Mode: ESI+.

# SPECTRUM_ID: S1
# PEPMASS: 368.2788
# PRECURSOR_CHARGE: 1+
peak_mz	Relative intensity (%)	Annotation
55.0545	22	C4H7+
67.0543	25	C5H7+
79.0542	18	C6H7+
81.0698	24	C6H9+
93.0698	23	C7H9+
95.0855	17	C7H11+
100.1120	90	C6H14N+
142.1226	18	C8H16NO+
154.1225	42	C9H16NO+
186.1488	22	C10H20NO2+
276.2314	15	C18H30NO+ (C3H8O3 lost)
277.2161	20	C18H29O2+ (C3H9NO2 lost)
308.2581	80	C19H34NO2+ (C2H4O2 lost)
368.2815	100	C21H38NO4+ (precursor)
Result: The ion is C21H38NO4+. Confidence 0.98. Retention 180 s.

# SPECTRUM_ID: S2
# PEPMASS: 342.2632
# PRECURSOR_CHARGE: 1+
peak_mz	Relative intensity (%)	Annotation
55.0182	68	C3H3O+
55.0545	52	C4H7+
67.0543	45	C5H7+
69.0699	32	C5H9+
81.0699	55	C6H9+
91.0541	29	C7H7+
95.0854	34	C7H11+
109.1012	30	C8H13+
125.0960	100	C8H13O+
133.1012	29	C10H13+
151.1117	31	C10H15O+
275.2002	44	C18H27O2+ (CH9NO2 lost)
307.2263	43	C19H31O3+ (H2O + NH3 lost)
324.3623	50
Result: The ion is C19H36NO4+. Confidence 1.00. Retention 187 s.

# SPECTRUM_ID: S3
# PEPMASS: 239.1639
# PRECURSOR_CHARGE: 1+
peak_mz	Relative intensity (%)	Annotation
55.0545	27	C4H7+
67.0543	56	C5H7+
79.0542	77	C6H7+
81.0699	50	C6H9+
83.0491	36	C5H7O+
91.0542	66	C7H7+
93.0698	100	C7H9+
95.0490	28	C6H7O+
95.0855	32	C7H11+
105.0699	49	C8H9+
119.0855	30	C9H11+
147.1167	58	C11H15+ (C3H8O3 lost)
171.1167	42	C13H15+ (CH8O3 lost)
207.1378	31	C13H19O2+ (CH4O lost)
Result: The ion is C14H23O3+. Confidence 1.00. Retention 175 s.

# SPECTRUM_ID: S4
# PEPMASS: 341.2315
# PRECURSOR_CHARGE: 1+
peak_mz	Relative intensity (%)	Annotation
55.0182	44	C3H3O+
55.0545	29	C4H7+
67.0543	33	C5H7+
81.0699	29	C6H9+
85.0284	100	C4H5O2+
91.0541	20	C7H7+
93.0698	26	C7H9+
95.0855	41	C7H11+
111.0804	43	C7H11O+
137.0960	29	C9H13O+
273.1851	22	C18H25O2+ (CH8O3 lost)
291.1952	78	C18H27O3+ (CH6O2 lost)
305.2109	22	C19H29O3+ (2 H2O lost)
323.2230	23
Result: Likely formula C19H32O5 ([M+H]+, ion C19H33O5+). Confidence 0.91. Retention 175 s.

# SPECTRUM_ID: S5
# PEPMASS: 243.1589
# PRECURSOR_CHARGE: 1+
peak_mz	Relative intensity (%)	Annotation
55.0545	27	C4H7+
67.0544	38	C5H7+
79.0542	27	C6H7+
81.0335	64	C5H5O+
81.0699	50	C6H9+
83.0855	34	C6H11+
91.0542	40	C7H7+
95.0491	28	C6H7O+
95.0855	25	C7H11+
105.0699	25	C8H9+
119.0855	26	C9H11+
131.0856	34	C10H11+
193.1223	91	C12H17O2+ (CH6O2 lost)
211.1328	100	C12H19O3+ (CH4O lost)
Result: Likely formula C13H22O4 ([M+H]+, ion C13H23O4+). Confidence 0.92. Retention 183 s.

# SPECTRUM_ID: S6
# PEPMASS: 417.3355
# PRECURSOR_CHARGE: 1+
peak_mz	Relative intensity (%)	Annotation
55.0545	38	C4H7+
67.0543	81	C5H7+
69.0700	51	C5H9+
79.0542	33	C6H7+
81.0699	71	C6H9+
91.0541	31	C7H7+
93.0699	37	C7H9+
95.0855	53	C7H11+
105.0699	31	C8H9+
107.0855	24	C8H11+
109.1011	27	C8H13+
119.0855	39	C9H11+
399.3253	37	C27H43O2+ (H2O lost)
417.3358	100	C27H45O3+ (precursor)
Result: The ion is C27H45O3+. Confidence 1.00. Retention 171 s.

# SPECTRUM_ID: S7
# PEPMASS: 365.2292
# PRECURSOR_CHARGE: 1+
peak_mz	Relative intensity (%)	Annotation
67.0544	9	C5H7+
71.0856	8	C5H11+
81.0699	11	C6H9+
95.0856	9	C7H11+
96.0180	9
179.0677	17	C8H12NaO3+
191.1044	11	C10H16NaO2+
209.1149	13	C10H18NaO3+
221.1147	42	C11H18NaO3+
235.1304	72	C12H20NaO3+
277.1409	29	C14H22NaO4+ (C5H12O lost)
347.2195	10	C19H32NaO4+ (H2O lost)
348.2263	14
365.2302	100	C19H34NaO5+ (precursor)
Result: Likely formula C19H34O5 ([M+Na]+, ion C19H34NaO5+). Confidence 0.97. Retention 182 s.

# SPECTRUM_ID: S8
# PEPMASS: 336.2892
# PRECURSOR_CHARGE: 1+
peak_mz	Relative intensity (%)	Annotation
55.0545	31	C4H7+
67.0543	35	C5H7+
69.0700	42	C5H9+
81.0699	47	C6H9+
83.0855	29	C6H11+
93.0699	19	C7H9+
95.0855	40	C7H11+
97.1012	24	C7H13+
107.0854	13	C8H11+
109.1012	19	C8H13+
133.1012	13	C10H13+
245.2261	18	C18H29+ (C3H9NO2 lost)
263.2367	13	C18H31O+ (C3H7NO lost)
336.2896	100	C21H38NO2+ (precursor)
Result: The ion is C21H38NO2+. Confidence 0.96. Retention 208 s.

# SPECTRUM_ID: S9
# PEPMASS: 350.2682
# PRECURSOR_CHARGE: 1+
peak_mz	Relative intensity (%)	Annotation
55.0546	12	C4H7+
67.0543	18	C5H7+
79.0543	19	C6H7+
81.0699	24	C6H9+
91.0542	13	C7H7+
93.0698	25	C7H9+
95.0854	17	C7H11+
105.0699	11	C8H9+
107.0854	15	C8H11+
259.2054	11	C18H27O+ (C3H9NO2 lost)
276.2319	13	C18H30NO+ (C3H6O2 lost)
291.2318	30	C19H31O2+ (C2H5NO lost)
308.2582	71	C19H34NO2+ (C2H2O lost)
350.2687	100	C21H36NO3+ (precursor)
Result: The ion is C21H36NO3+. Confidence 1.00. Retention 190 s.

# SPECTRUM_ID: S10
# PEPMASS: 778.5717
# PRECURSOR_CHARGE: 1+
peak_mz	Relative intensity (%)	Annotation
55.0545	20	C4H7+
67.0543	58	C5H7+
69.0699	19	C5H9+
79.0542	38	C6H7+
81.0698	50	C6H9+
86.0963	22	C5H12N+
91.0541	44	C7H7+
93.0698	37	C7H9+
95.0854	34	C7H11+
105.0698	25	C8H9+
184.0732	65	C5H15NO4P+
387.2887	44	C25H39O3+
389.3045	100	C25H41O3+
390.2761	28	C20H41NO4P+
Result: The ion is C45H81NO7P+. Likely class: Glycerophospholipids. Confidence 1.00. Retention 194 s.

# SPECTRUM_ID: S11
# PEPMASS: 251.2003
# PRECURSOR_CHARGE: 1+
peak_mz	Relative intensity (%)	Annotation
55.0182	40	C3H3O+
55.0545	38	C4H7+
67.0543	89	C5H7+
69.0699	26	C5H9+
79.0542	38	C6H7+
81.0698	100	C6H9+
93.0698	51	C7H9+
95.0855	94	C7H11+
107.0854	33	C8H11+
109.1011	45	C8H13+
121.1011	39
125.0960	36	C8H13O+
135.1168	28	C10H15+
251.1999	64	C16H27O2+ (precursor)
Result: The ion is C16H27O2+. Confidence 1.00. Retention 177 s.

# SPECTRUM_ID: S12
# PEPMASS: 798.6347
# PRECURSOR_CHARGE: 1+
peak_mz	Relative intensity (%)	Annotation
60.0810	6	C3H10N+
71.0729	4
86.0963	33	C5H12N+
98.9840	4	H4O4P+
104.1068	3
124.9997	22	C2H6O4P+
184.0731	100	C5H15NO4P+
Result: [M+H]+ of PC O-38:3, C46H88NO7P (rule-based lipid annotation). Sum composition; the individual chains are not resolved. Retention 199 s.

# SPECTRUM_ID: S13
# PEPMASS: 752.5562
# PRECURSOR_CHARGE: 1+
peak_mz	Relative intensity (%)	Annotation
55.0545	29	C4H7+
67.0543	79	C5H7+
69.0699	29	C5H9+
79.0542	58	C6H7+
81.0698	69	C6H9+
91.0541	56	C7H7+
93.0698	57	C7H9+
95.0854	54	C7H11+
105.0698	31	C8H9+
184.0732	27	C5H15NO4P+
361.2732	56	C23H37O3+
363.2889	100	C23H39O3+
389.3046	38	C25H41O3+
390.2762	33	C20H41NO4P+
Result: The ion is C43H79NO7P+. Likely class: Glycerophospholipids. Confidence 0.97. Retention 184 s.

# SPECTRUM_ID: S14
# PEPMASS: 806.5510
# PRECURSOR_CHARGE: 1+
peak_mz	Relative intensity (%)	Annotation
60.0810	6	C3H10N+
71.0729	4
86.0963	32	C5H12N+
98.9840	3
104.1068	3
124.9997	21	C2H6O4P+
146.9816	3
184.0732	100	C5H15NO4P+
Result: The ion is C42H81NO11P+. Likely class: Glycerophospholipids. Confidence 0.96. Retention 200 s.

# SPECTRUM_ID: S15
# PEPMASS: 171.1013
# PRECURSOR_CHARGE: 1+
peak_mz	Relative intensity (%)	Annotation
55.0182	8	C3H3O+
55.0545	100	C4H7+
67.0543	12	C5H7+
69.0700	15	C5H9+
72.0444	11
79.0542	16	C6H7+ (C3H8O3 lost)
81.0699	17	C6H9+ (C3H6O3 lost)
83.0855	39	C6H11+ (C3H4O3 lost)
84.0443	9
89.0709	10
97.1012	60	C7H13+ (C2H2O3 lost)
107.0855	15	C8H11+ (CH2O2 + H2O lost)
125.0960	19	C8H13O+ (CH2O2 lost)
130.0498	7
Result: The ion is C9H15O3+. Confidence 1.00. Retention 171 s.

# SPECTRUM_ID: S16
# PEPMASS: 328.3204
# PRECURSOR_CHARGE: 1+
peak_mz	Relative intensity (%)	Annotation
55.0546	10	C4H7+
56.0498	11	C3H6N+
57.0702	6	C4H9+
67.0543	11	C5H7+
69.0699	8	C5H9+
79.0542	6	C6H7+
81.0699	10	C6H9+
83.0855	6	C6H11+
93.0699	6	C7H9+
95.0855	8	C7H11+
280.2996	9	C19H38N+ (CH4O2 lost)
292.2998	8	C20H38N+ (2 H2O lost)
310.3102	100	C20H40NO+ (H2O lost)
328.3208	5	C20H42NO2+ (precursor)
Result: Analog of SPB 17:1;O2; mass difference +42.0470, +C3H6. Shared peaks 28, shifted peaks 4. Formula C20H41NO2, [M+H]+. Reads as C3H6 more (longer chain). Treat the relationship as a lead only. Retention 175 s.

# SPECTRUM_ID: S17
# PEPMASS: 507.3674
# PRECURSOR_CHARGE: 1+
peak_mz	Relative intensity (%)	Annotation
55.0545	58	C4H7+
67.0543	85	C5H7+
69.0700	39	C5H9+
79.0542	51	C6H7+
81.0699	100	C6H9+
91.0542	48	C7H7+
93.0698	69	C7H9+
95.0855	61	C7H11+
105.0699	45	C8H9+
107.0856	38	C8H11+
119.0854	30	C9H11+
277.2162	66	C18H29O2+
295.2261	32	C18H31O3+
489.3576	36	C30H49O5+ (H2O lost)
Result: The ion is C30H51O6+. Confidence 0.98. Retention 171 s.

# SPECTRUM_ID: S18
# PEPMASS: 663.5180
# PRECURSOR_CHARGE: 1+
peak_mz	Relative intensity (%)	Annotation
55.0545	44	C4H7+
67.0543	99	C5H7+
69.0699	41	C5H9+
79.0542	47	C6H7+
81.0698	100	C6H9+
91.0541	38	C7H7+
93.0698	60	C7H9+
95.0854	77	C7H11+
105.0698	38	C8H9+
107.0855	38	C8H11+
109.1011	35	C8H13+
119.0854	36	C9H11+
121.1011	29
337.2733	97	C21H37O3+
Result: Ion C40H71O7+; neutral C40H70O7, RDBE 6; structure open. Retention 189 s.

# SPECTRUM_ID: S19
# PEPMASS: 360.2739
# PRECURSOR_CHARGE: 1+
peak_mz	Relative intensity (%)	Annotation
55.0545	41	C4H7+
58.0654	25
67.0543	64	C5H7+
69.0700	23	C5H9+
71.0128	55	C3H3O2+
79.0542	37	C6H7+
81.0699	50	C6H9+
83.0491	21	C5H7O+
91.0542	100	C7H7+
93.0699	41	C7H9+
95.0855	43	C7H11+
107.0855	24	C8H11+
109.1012	26	C8H13+
121.1012	20
Result: The ion is C19H38NO5+. Confidence 0.93. Retention 182 s.

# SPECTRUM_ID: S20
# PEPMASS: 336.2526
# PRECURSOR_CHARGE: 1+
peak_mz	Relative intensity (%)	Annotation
67.0530	10
79.0528	10
81.0685	13
93.0684	16
95.0840	8
100.1105	10
107.0839	8
177.1273	9	C12H17O+
259.2054	10	C18H27O+ (C2H7NO2 lost)
276.2320	16	C18H30NO+ (C2H4O2 lost)
277.2160	25	C18H29O2+ (C2H5NO lost)
294.2424	57	C18H32NO2+ (C2H2O lost)
318.2432	9	C20H32NO2+ (H2O lost)
336.2539	100	C20H34NO3+ (precursor)
Result: The ion is C20H34NO3+. Another ion of the same compound would help confirm this. Confidence 0.98. Retention 179 s.

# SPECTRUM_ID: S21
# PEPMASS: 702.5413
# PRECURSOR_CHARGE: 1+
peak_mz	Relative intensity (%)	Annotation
55.0545	23	C4H7+
57.0701	13	C4H9+
67.0543	22	C5H7+
69.0699	29	C5H9+
79.0542	11	C6H7+
81.0698	22	C6H9+
83.0854	18	C6H11+
93.0698	13	C7H9+
95.0854	22	C7H11+
97.1011	11	C7H13+
121.1011	11
266.2841	11	C18H36N+
339.2888	100	C21H39O3+
364.2605	29	C18H39NO4P+
Result: The ion is C39H77NO7P+. Likely class: Glycerophospholipids. Confidence 0.99. Retention 188 s.

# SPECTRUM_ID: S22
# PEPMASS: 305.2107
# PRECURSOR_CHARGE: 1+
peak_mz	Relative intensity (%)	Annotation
67.0543	40	C5H7+
79.0542	42	C6H7+
81.0699	47	C6H9+
91.0542	100	C7H7+
92.0574	26
93.0698	40	C7H9+
95.0490	27	C6H7O+
105.0699	32	C8H9+
109.0648	25	C7H9O+
119.0855	26	C9H11+
131.0855	28	C10H11+
135.0804	31	C9H11O+
273.1848	65	C18H25O2+ (CH4O lost)
305.2110	94	C19H29O3+ (precursor)
Result: The ion is C19H29O3+. Confidence 1.00. Retention 172 s.

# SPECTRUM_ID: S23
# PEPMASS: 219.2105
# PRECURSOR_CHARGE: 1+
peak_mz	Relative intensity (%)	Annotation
55.0545	12	C4H7+
67.0543	27	C5H7+
69.0700	13	C5H9+
79.0542	37	C6H7+
81.0699	40	C6H9+
93.0699	61	C7H9+
95.0855	31	C7H11+
107.0855	48	C8H11+
109.1011	14	C8H13+
121.1011	56
135.1168	48	C10H15+ (C6H12 lost)
149.1324	27	C11H17+ (C5H10 lost)
163.1480	14	C12H19+ (C4H8 lost)
219.2105	100	C16H27+ (precursor)
Result: The ion is C16H27+. Confidence 1.00. Retention 207 s.

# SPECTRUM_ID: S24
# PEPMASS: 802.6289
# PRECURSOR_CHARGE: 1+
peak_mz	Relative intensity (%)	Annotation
60.0810	7	C3H10N+
71.0730	4
86.0963	32	C5H12N+
98.9841	4	H4O4P+
124.9997	22	C2H6O4P+
184.0732	100	C5H15NO4P+
Result: Fragments are those of a phosphatidylcholine. Mass fits PC 37:1, C45H88NO8P, as [M+H]+. Only the total of carbons and double bonds is known. Retention 195 s.

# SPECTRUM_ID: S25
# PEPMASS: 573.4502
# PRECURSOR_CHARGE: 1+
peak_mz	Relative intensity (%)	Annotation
55.0545	53	C4H7+
67.0543	93	C5H7+
69.0699	47	C5H9+
79.0542	56	C6H7+
81.0699	100	C6H9+
91.0541	49	C7H7+
93.0698	67	C7H9+
95.0854	68	C7H11+
105.0699	59	C8H9+
107.0854	43	C8H11+
119.0855	51	C9H11+
131.0854	37	C10H11+
387.3265	42	C26H43O2+
573.4495	48	C36H61O5+ (precursor)
Result: Formula only (level 4): ion C36H61O5+; adduct uncertain. Retention 179 s.

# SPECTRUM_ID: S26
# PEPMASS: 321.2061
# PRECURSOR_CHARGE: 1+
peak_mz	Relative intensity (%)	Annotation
55.0546	39	C4H7+
67.0543	53	C5H7+
79.0542	51	C6H7+
81.0699	100	C6H9+
91.0542	32	C7H7+
93.0699	50	C7H9+
95.0855	43	C7H11+
107.0855	30	C8H11+
109.0647	36	C7H9O+
165.0910	29	C10H13O2+
193.1223	55	C12H17O2+
273.1851	34
291.1953	97
305.2109	29
Result: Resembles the [M+H]+ spectrum of FA 18:4 (m/z 277.2162); the precursor differs by +CO2. 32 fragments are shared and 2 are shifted. Likely C19H28O4, observed as [M+H]+. Treat the relationship as a lead only. Retention 199 s.

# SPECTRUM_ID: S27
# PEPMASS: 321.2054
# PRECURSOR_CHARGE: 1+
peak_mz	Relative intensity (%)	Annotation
55.0546	16	C4H7+
57.0338	9	C3H5O+
67.0543	15	C5H7+
79.0542	14	C6H7+
81.0699	16	C6H9+
91.0542	13	C7H7+
93.0698	13	C7H9+
105.0698	11	C8H9+
107.0855	11	C8H11+
119.0855	12	C9H11+
135.0805	10	C9H11O+
271.1690	12	C18H23O2+ (CH6O2 lost)
289.1797	100	C18H25O3+ (CH4O lost)
321.2052	14	C19H29O4+ (precursor)
Result: The ion is C19H29O4+. Confidence 1.00. Retention 175 s.

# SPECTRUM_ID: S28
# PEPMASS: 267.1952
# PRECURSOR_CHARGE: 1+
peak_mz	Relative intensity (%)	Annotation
55.0545	27	C4H7+
67.0543	37	C5H7+
79.0542	41	C6H7+
81.0699	100	C6H9+
91.0542	33	C7H7+
93.0699	38	C7H9+
95.0855	32	C7H11+
98.9841	24
105.0699	20	C8H9+
107.0855	31	C8H11+
109.0648	55	C7H9O+
119.0855	32	C9H11+
133.1011	23	C10H13+
235.1691	93	C15H23O2+ (CH4O lost)
Result: The ion is C16H27O3+. Confidence 0.99. Retention 181 s.

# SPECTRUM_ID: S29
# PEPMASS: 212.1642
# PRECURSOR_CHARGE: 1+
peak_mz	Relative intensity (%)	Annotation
56.0498	85	C3H6N+
67.0543	12	C5H7+
70.0287	10	C3H4NO+
79.0542	7	C6H7+
81.0699	8	C6H9+
82.0650	5	C5H8N+
93.0699	11	C7H9+
95.0854	9	C7H11+
121.1011	8
135.1166	9	C10H15+ (C2H7NO2 lost)
145.1013	4	C11H13+ (CH9NO2 lost)
163.1116	5	C11H15O+ (CH7NO lost)
180.1381	31	C11H18NO+ (CH4O lost)
212.1644	100	C12H22NO2+ (precursor)
Result: The ion is C12H22NO2+. Confidence 0.99. Retention 189 s.

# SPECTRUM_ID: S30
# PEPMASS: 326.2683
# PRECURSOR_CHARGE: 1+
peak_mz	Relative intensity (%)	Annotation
55.0545	12	C4H7+
60.0446	22	C2H6NO+
67.0543	12	C5H7+
69.0699	16	C5H9+
81.0698	17	C6H9+
83.0855	7	C6H11+
95.0855	13	C7H11+
109.1011	8	C8H13+
114.1277	9	C7H16N+
217.1950	6	C16H25+
252.2320	15	C16H30NO+ (C3H6O2 lost)
284.2583	32	C17H34NO2+ (C2H2O lost)
294.2142	27
326.2687	100	C19H36NO3+ (precursor)
Result: The ion is C19H36NO3+. Confidence 0.98. Retention 191 s.

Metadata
Source: Mus musculus
Mass spectrometer: Q Exactive
Study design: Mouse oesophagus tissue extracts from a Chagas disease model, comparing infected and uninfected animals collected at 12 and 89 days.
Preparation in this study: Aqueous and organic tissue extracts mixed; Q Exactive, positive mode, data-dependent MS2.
Run details: material: oesophagus tissue; extract: aqueous and organic extracts mixed; method: Q Exactive, positive mode, ddMS2
Project: Mice GIMap Oesophagus Positive
Repository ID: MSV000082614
